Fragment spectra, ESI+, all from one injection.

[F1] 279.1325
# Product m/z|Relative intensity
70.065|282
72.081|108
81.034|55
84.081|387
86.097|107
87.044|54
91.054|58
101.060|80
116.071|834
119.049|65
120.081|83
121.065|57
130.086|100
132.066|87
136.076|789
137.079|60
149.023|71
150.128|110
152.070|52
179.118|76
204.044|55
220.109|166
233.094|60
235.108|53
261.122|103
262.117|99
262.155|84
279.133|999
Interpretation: Likely formula C14H18N2O4 ([M+H]+, ion C14H19N2O4+). Retention 39 s.
Ranked candidates for C14H18N2O4 [M+H]+: 15% tyrosyl-proline, NC(Cc1ccc(O)cc1)C(=O)N1CCCC1C(=O)O; 85% something else
Fragment ions: 70.065 C4H8N+; 72.081 C4H10N+; 81.034 C5H5O+; 84.081 C5H10N+; 86.097 C5H12N+; 87.044 C4H7O2+; 91.054 C7H7+; 101.060 C5H9O2+; 116.071 C5H10NO2+; 119.049 C8H7O+; 120.081 C8H10N+; 121.065 C8H9O+; 130.086 C6H12NO2+; 132.066 C5H10NO3+; 136.076 C8H10NO+; 149.023 C8H5O3+; 150.128 C10H16N+; 152.070 C8H10NO2+; 179.118 C10H15N2O+; 220.109 C13H16O3+•; 235.108 C12H15N2O3+ (loss of C2H4O); 261.122 C14H17N2O3+ (loss of H2O); 279.133 C14H19N2O4+ precursor

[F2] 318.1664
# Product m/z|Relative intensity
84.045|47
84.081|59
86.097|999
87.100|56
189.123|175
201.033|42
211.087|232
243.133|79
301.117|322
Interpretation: Likely formula C13H23N3O6 ([M+H]+, ion C13H24N3O6+). Retention 40 s.
Ranked candidates for C13H23N3O6 [M+H]+: 16% gamma-Glu-Leu-Gly, CC(C)CC(NC(=O)CCC(N)C(=O)O)C(=O)NCC(=O)O; 84% something else
Fragment ions: 84.045 C4H6NO+; 84.081 C5H10N+; 86.097 C5H12N+; 189.123 C8H17N2O3+; 243.133 C11H19N2O4+ (loss of C2H5NO2)

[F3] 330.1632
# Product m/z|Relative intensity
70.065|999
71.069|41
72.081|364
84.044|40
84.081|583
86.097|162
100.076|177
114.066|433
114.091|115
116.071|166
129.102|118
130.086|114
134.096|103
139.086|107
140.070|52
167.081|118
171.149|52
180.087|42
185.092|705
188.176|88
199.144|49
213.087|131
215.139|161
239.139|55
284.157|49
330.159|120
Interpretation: Likely formula C14H23N3O6 ([M+H]+, ion C14H24N3O6+). Retention 40 s.
Fragment ions: 70.065 C4H8N+; 72.081 C4H10N+; 84.044 C4H6NO+; 84.081 C5H10N+; 86.097 C5H12N+; 100.076 C5H10NO+; 114.066 C4H8N3O+; 114.091 C6H12NO+; 116.071 C5H10NO2+; 129.102 C6H13N2O+; 130.086 C6H12NO2+; 134.096 C9H12N+; 139.086 C7H11N2O+; 140.070 C7H10NO2+; 167.081 C8H11N2O2+; 171.149 C9H19N2O+; 180.087 C6H14NO5+; 185.092 C8H13N2O3+; 199.144 C10H19N2O2+; 213.087 C9H13N2O4+; 215.139 C10H19N2O3+; 239.139 C12H19N2O3+ (loss of C2H5NO3)

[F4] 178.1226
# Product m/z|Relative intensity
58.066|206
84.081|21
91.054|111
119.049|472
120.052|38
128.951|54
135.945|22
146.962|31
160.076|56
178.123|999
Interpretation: Composition C11H16NO+; not identified further. Retention 40 s.
Ranked candidates for C11H16NO [M]+: 34% (3-formylphenyl)methyl-trimethylazanium, C[N+](C)(C)Cc1cccc(C=O)c1; 27% (2-formylphenyl)methyl-trimethylazanium, C[N+](C)(C)Cc1ccccc1C=O; 16% trimethyl(phenacyl)azanium, C[N+](C)(C)CC(=O)c1ccccc1; 4% (4-formylphenyl)methyl-trimethylazanium, C[N+](C)(C)Cc1ccc(C=O)cc1; 19% something else
Fragment ions: 58.066 C3H8N+; 84.081 C5H10N+ (loss of C6H6O); 91.054 C7H7+ (loss of C4H9NO); 119.049 C8H7O+ (loss of C3H9N); 178.123 C11H16NO+ precursor

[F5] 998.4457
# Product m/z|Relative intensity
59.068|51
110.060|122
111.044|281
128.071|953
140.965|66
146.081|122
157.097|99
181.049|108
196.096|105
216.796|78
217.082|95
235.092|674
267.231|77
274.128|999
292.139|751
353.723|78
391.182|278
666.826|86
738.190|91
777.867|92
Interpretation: Not annotated. Retention 41 s.

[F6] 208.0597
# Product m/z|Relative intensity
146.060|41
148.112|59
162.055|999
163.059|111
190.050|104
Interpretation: Composition C10H10NO4+; not identified further. Retention 43 s.
Fragment ions: 146.060 C9H8NO+ (loss of CH2O3); 162.055 C9H8NO2+ (loss of CH2O2); 190.050 C10H8NO3+ (loss of H2O)

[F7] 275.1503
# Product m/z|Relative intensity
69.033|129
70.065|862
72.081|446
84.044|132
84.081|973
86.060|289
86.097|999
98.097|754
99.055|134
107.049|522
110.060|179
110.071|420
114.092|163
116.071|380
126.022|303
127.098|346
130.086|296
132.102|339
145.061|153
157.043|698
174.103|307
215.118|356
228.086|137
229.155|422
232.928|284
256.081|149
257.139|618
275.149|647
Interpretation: Formula only (level 4): ion C14H19N4O2+; adduct uncertain. Retention 44 s.
Fragment ions: 69.033 C4H5O+; 70.065 C4H8N+; 72.081 C4H10N+; 84.044 C4H6NO+; 84.081 C5H10N+; 86.060 C4H8NO+; 86.097 C5H12N+; 98.097 C6H12N+; 99.055 C4H7N2O+; 107.049 C7H7O+; 110.060 C6H8NO+; 110.071 C5H8N3+; 114.092 C6H12NO+; 116.071 C5H10NO2+; 127.098 C5H11N4+; 130.086 C6H12NO2+; 132.102 C6H14NO2+; 174.103 C10H12N3+; 215.118 C13H15N2O+ (loss of CH4N2O); 257.139 C14H17N4O+ (loss of H2O); 275.149 C14H19N4O2+ precursor

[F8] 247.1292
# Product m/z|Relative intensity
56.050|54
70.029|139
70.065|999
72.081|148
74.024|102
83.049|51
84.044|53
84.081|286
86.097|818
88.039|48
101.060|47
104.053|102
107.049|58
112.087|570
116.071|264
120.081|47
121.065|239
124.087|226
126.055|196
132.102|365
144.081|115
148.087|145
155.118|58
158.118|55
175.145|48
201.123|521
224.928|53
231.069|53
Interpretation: Likely formula C10H18N2O5 ([M+H]+, ion C10H19N2O5+). Likely class: Carboxylic acids and derivatives. Retention 46 s.
Ranked candidates for C10H18N2O5 [M+H]+: 10% Asp-Ile, CCC(C)C(NC(=O)C(N)CC(=O)O)C(=O)O; 6% aspartylleucine, CC(C)CC(NC(=O)C(N)CC(=O)O)C(=O)O; 84% something else
Fragment ions: 56.050 C3H6N+; 70.029 C3H4NO+; 70.065 C4H8N+; 72.081 C4H10N+; 74.024 C2H4NO2+; 83.049 C5H7O+; 84.044 C4H6NO+; 84.081 C5H10N+; 86.097 C5H12N+; 88.039 C3H6NO2+; 101.060 C5H9O2+; 107.049 C7H7O+; 116.071 C5H10NO2+; 120.081 C8H10N+; 121.065 C8H9O+; 126.055 C6H8NO2+; 132.102 C6H14NO2+; 155.118 C8H15N2O+ (loss of C2H4O4); 158.118 C8H16NO2+ (loss of C2H3NO3); 175.145 C8H19N2O2+ (loss of C2O3); 201.123 C9H17N2O3+ (loss of CH2O2)

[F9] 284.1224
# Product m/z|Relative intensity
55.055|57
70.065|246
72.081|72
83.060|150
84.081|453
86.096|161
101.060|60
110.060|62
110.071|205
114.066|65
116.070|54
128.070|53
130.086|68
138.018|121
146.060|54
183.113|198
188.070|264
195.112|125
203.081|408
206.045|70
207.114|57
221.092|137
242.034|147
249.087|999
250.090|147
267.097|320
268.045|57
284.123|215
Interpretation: Composition C12H18N3O5+; not identified further. Retention 47 s.
Fragment ions: 55.055 C4H7+; 70.065 C4H8N+; 72.081 C4H10N+; 83.060 C4H7N2+; 84.081 C5H10N+; 86.096 C5H12N+; 101.060 C5H9O2+; 110.060 C6H8NO+; 110.071 C5H8N3+; 114.066 C4H8N3O+; 116.070 C5H10NO2+; 128.070 C6H10NO2+; 130.086 C6H12NO2+; 138.018 C6H4NO3+; 146.060 C9H8NO+; 183.113 C9H15N2O2+; 188.070 C11H10NO2+ (loss of CH8N2O3); 195.112 C10H15N2O2+ (loss of C2H3NO3); 203.081 C11H11N2O2+ (loss of CH7NO3); 206.045 C10H8NO4+ (loss of C2H10N2O); 207.114 C11H15N2O2+ (loss of CH3NO3); 221.092 C11H13N2O3+ (loss of CH5NO2); 249.087 C12H13N2O4+ (loss of H2O + NH3); 267.097 C12H15N2O5+ (loss of NH3); 284.123 C12H18N3O5+ precursor

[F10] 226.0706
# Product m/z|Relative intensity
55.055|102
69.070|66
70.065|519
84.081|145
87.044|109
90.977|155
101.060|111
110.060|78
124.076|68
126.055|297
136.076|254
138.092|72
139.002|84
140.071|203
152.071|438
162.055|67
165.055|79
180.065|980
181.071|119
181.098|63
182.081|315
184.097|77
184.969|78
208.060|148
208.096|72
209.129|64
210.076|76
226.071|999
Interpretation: Likely formula C10H11NO5 ([M+H]+, ion C10H12NO5+). Retention 49 s.
Fragment ions: 55.055 C4H7+; 69.070 C5H9+; 70.065 C4H8N+; 87.044 C4H7O2+; 101.060 C5H9O2+; 110.060 C6H8NO+; 124.076 C7H10NO+; 126.055 C6H8NO2+; 136.076 C8H10NO+ (loss of C2H2O4); 138.092 C8H12NO+ (loss of C2O4); 140.071 C7H10NO2+ (loss of C3H2O3); 152.071 C8H10NO2+ (loss of C2H2O3); 162.055 C9H8NO2+ (loss of CH2O2 + H2O); 165.055 C9H9O3+ (loss of CH3NO2); 180.065 C9H10NO3+ (loss of CH2O2); 182.081 C9H12NO3+ (loss of CO2); 208.060 C10H10NO4+ (loss of H2O); 226.071 C10H12NO5+ precursor

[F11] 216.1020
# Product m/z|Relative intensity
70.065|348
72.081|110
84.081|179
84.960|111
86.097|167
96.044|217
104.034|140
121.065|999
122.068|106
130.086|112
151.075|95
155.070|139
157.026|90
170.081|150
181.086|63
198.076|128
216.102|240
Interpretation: Composition C13H14NO2+; not identified further. Retention 49 s.
Fragment ions: 70.065 C4H8N+; 84.081 C5H10N+; 96.044 C5H6NO+; 121.065 C8H9O+ (loss of C5H5NO); 151.075 C9H11O2+ (loss of C4H3N); 216.102 C13H14NO2+ precursor

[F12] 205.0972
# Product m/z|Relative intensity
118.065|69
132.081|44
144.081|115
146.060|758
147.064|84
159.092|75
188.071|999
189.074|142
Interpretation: Putatively Tryptophan (C11H12N2O2, [M+H]+): c12ccccc1c(CC(N)C(=O)O)c[nH]2 The spectrum does not separate it from O=C(O)CNCc1c[nH]c2ccccc12. (Organoheterocyclic compounds > Indoles and derivatives). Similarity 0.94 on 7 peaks. Retention 56 s.
Fragment ions: 118.065 C8H8N+ (loss of C3H5NO2); 132.081 C9H10N+ (loss of C2H3NO2); 144.081 C10H10N+ (loss of CH3NO2); 146.060 C9H8NO+ (loss of C2H5NO); 159.092 C10H11N2+ (loss of CH2O2); 188.071 C11H10NO2+ (loss of NH3)

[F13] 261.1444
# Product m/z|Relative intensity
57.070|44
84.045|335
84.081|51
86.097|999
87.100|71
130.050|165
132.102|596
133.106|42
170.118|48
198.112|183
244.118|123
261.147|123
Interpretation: [M+H]+, C11H20N2O5, CC(C)CC(NC(=O)CCC(N)C(=O)O)C(=O)O, gamma-Glutamylleucine [level 2] No standard was run, so an isomer is possible. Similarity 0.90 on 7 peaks. Retention 57 s.
Fragment ions: 84.045 C4H6NO+; 86.097 C5H12N+; 130.050 C5H8NO3+; 132.102 C6H14NO2+; 170.118 C9H16NO2+ (loss of C2H5NO3); 198.112 C10H16NO3+ (loss of CH5NO2); 244.118 C11H18NO5+ (loss of NH3); 261.147 C11H21N2O5+ precursor

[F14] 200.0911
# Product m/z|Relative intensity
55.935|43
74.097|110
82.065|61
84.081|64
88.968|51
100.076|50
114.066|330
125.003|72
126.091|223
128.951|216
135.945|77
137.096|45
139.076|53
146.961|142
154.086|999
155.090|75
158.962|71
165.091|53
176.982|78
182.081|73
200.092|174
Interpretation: Composition C9H14NO4+; not identified further. Retention 59 s.
Ranked candidates for C9H13NO4 [M+H]+: 15% 1-(2-oxopropanoyl)piperidine-2-carboxylic acid, CC(=O)C(=O)N1CCCCC1C(=O)O; 85% something else
Fragment ions: 82.065 C5H8N+; 84.081 C5H10N+; 100.076 C5H10NO+; 126.091 C7H12NO+ (loss of C2H2O3); 139.076 C8H11O2+ (loss of CH3NO2); 154.086 C8H12NO2+ (loss of CH2O2); 182.081 C9H12NO3+ (loss of H2O); 200.092 C9H14NO4+ precursor

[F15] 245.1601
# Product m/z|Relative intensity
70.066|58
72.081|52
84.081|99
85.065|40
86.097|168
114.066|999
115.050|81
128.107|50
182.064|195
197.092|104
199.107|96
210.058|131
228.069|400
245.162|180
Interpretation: Likely formula C10H20N4O3 ([M+H]+, ion C10H21N4O3+). Likely class: Carboxylic acids and derivatives. Retention 60 s.
Ranked candidates for C10H20N4O3 [M+H]+: 16% CCC(C)C(NC(=O)CN(C)C(=N)N)C(=O)O; 11% CC(C)CC(NC(=O)CN(C)C(=N)N)C(=O)O; 73% something else
Fragment ions: 70.066 C4H8N+; 72.081 C4H10N+; 84.081 C5H10N+; 85.065 C5H9O+; 86.097 C5H12N+; 114.066 C4H8N3O+; 115.050 C4H7N2O2+; 128.107 C7H14NO+; 199.107 C9H15N2O3+ (loss of CH6N2); 245.162 C10H21N4O3+ precursor

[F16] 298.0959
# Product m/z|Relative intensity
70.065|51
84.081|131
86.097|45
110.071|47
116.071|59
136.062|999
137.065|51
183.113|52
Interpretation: Best structure, with high confidence: 5'-methylthioadenosine, CSCC1OC(n2cnc3c(N)ncnc32)C(O)C1O (C11H15N5O3S, [M+H]+). Likely class: 5'-deoxyribonucleosides. Retention 60 s.
Ranked candidates for C11H15N5O3S [M+H]+: 90% 5'-methylthioadenosine, CSCC1OC(n2cnc3c(N)ncnc32)C(O)C1O; 10% something else
Fragment ions: 70.065 C4H8N+; 84.081 C5H10N+; 86.097 C5H12N+; 110.071 C5H8N3+; 116.071 C5H10NO2+; 136.062 C5H6N5+ protonated adenine; 183.113 C9H15N2O2+

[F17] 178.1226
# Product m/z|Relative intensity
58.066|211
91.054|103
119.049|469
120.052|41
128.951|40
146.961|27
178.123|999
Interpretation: Composition C11H16NO+; not identified further. Likely class: Benzene and substituted derivatives. Retention 61 s.
Ranked candidates for C11H16NO [M]+: 34% (3-formylphenyl)methyl-trimethylazanium, C[N+](C)(C)Cc1cccc(C=O)c1; 27% (2-formylphenyl)methyl-trimethylazanium, C[N+](C)(C)Cc1ccccc1C=O; 16% trimethyl(phenacyl)azanium, C[N+](C)(C)CC(=O)c1ccccc1; 4% (4-formylphenyl)methyl-trimethylazanium, C[N+](C)(C)Cc1ccc(C=O)cc1; 19% something else
Fragment ions: 58.066 C3H8N+; 91.054 C7H7+ (loss of C4H9NO); 119.049 C8H7O+ (loss of C3H9N); 178.123 C11H16NO+ precursor

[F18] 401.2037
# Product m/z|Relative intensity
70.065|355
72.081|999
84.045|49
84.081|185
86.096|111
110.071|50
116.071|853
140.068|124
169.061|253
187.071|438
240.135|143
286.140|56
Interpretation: Likely formula C17H28N4O7 ([M+H]+, ion C17H29N4O7+). Retention 62 s.
Ranked candidates for C17H28N4O7 [M+H]+: 16% CC(C)C(NC(=O)CNC(=O)C(N)CCC(=O)O)C(=O)N1CCCC1C(=O)O (in silico); 84% something else
Fragment ions: 70.065 C4H8N+; 72.081 C4H10N+; 84.045 C4H6NO+; 84.081 C5H10N+; 86.096 C5H12N+; 110.071 C5H8N3+; 116.071 C5H10NO2+; 169.061 C7H9N2O3+; 187.071 C7H11N2O4+; 240.135 C11H18N3O3+; 286.140 C12H20N3O5+

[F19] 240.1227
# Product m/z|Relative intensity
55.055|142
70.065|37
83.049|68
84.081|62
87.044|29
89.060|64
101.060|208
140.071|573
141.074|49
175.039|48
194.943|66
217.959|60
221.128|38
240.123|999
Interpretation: Composition C12H18NO4+; not identified further. Retention 64 s.
Ranked candidates for C12H17NO4 [M+H]+: 17% CCc1c(O)c(=O)ccn1CCCCC(=O)O (in silico); 83% something else
Fragment ions: 55.055 C4H7+; 70.065 C4H8N+; 83.049 C5H7O+; 84.081 C5H10N+; 87.044 C4H7O2+; 89.060 C4H9O2+; 101.060 C5H9O2+; 140.071 C7H10NO2+; 240.123 C12H18NO4+ precursor

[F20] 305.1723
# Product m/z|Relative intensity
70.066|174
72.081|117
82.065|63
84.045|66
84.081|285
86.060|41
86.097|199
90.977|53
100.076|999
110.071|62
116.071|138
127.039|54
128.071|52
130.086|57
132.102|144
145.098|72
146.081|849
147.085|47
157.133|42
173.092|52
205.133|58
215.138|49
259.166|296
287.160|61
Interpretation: Likely formula C13H24N2O6 ([M+H]+, ion C13H25N2O6+). Likely class: Carboxylic acids and derivatives. Retention 65 s.
Ranked candidates for C13H24N2O6 [M+H]+: 5% CCC(C)C(NC(=O)C(NC(C)C(=O)O)C(C)O)C(=O)O (in silico); 5% CCC(C)C(NC(=O)C(C)NC(C(=O)O)C(C)O)C(=O)O (in silico); 90% something else
Fragment ions: 70.066 C4H8N+; 72.081 C4H10N+; 82.065 C5H8N+; 84.045 C4H6NO+; 84.081 C5H10N+; 86.060 C4H8NO+; 86.097 C5H12N+; 100.076 C5H10NO+; 116.071 C5H10NO2+; 127.039 C6H7O3+; 128.071 C6H10NO2+; 130.086 C6H12NO2+; 132.102 C6H14NO2+; 145.098 C6H13N2O2+; 146.081 C6H12NO3+; 157.133 C8H17N2O+; 173.092 C7H13N2O3+; 205.133 C12H17N2O+; 215.138 C10H19N2O3+ (loss of C3H6O3); 259.166 C12H23N2O4+ (loss of CH2O2); 287.160 C13H23N2O5+ (loss of H2O)

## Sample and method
Source: Mus musculus
Instrument: Q Exactive
Study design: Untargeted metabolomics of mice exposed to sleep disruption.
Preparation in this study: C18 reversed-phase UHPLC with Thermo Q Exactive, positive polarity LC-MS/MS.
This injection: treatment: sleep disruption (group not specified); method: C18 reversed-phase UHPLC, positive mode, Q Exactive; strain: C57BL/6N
Data set: ONR MouseStudy
Tags: Sleep disruption
